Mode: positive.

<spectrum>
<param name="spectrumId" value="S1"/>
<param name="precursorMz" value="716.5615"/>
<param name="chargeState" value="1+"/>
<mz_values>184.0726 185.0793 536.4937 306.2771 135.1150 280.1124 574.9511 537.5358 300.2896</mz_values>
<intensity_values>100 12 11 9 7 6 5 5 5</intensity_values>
<ann>"C5H15NO4P+" "C9H13O4+" "" "C20H36NO+" "" "" "" "C39H69+" "C18H38NO2+"</ann>
</spectrum>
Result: [M+H]+ of PC O-32:2, C40H78NO7P (rule-based lipid annotation). Only the total of carbons and double bonds is known. RT = 10.1 min

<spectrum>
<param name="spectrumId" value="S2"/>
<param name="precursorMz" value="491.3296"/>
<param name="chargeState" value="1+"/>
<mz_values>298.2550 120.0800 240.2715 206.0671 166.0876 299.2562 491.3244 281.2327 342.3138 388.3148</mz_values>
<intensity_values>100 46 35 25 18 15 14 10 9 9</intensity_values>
<ann>"C18H36NS+" "C8H10N+" "" "C10H10N2O3+•" "" "" "C28H47N2O3S+ (precursor)" "" "C24H40N+" ""</ann>
</spectrum>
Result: Likely formula C28H46N2O3S ([M+H]+, ion C28H47N2O3S+). Likely class: Carboxylic acids and derivatives. RT = 9.3 min.
Structure candidates for C28H46N2O3S [M+H]+, most likely first: 19% CCCCCCCCCCCCCCCC1NC(C(=O)NC(Cc2ccccc2)C(=O)O)CS1 (in silico); 81% none of these

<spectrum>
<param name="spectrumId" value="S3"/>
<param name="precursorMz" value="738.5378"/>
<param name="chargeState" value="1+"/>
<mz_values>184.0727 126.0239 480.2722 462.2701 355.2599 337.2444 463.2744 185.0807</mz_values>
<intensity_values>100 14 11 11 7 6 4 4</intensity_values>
<ann>"C5H15NO4P+" "" "" "" "C17H40O5P+" "" "" ""</ann>
</spectrum>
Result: Lipid: PC O-34:5 (C42H76NO7P, [M+H]+). RT = 9.0 min

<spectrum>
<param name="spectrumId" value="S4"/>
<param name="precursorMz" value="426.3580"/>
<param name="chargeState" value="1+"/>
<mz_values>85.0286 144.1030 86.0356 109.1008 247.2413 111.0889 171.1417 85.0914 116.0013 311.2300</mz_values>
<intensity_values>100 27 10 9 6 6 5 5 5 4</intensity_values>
<ann>"C4H5O2+" "" "" "C8H13+" "C18H31+" "" "" "" "" ""</ann>
</spectrum>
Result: Ion formula C25H48NO4+; adduct and structure open. RT = 7.8 min

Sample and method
Organism or sample type: Mus musculus
Instrument: maXis
Study design: Antibiotic-treated mice were gavaged with individual bile acids (glycocholic, taurocholic, tyrosocholic, or a phenylalanocholic/leucocholic/tyrosocholic mix) or vehicle. Tissues and blood from many body sites were profiled by LC-MS to map bile acid distribution.
Sample: extract: methanol-water (7:3); material: stomach; health: healthy; method: C18 reverse phase, ESI positive, maXis Impact HD; background: antibiotic treated (ampicillin, vancomycin, neomycin, metronidazole); treatment: gavage of Glycocholic acid
Study: Antibiotic Mice All Tissue
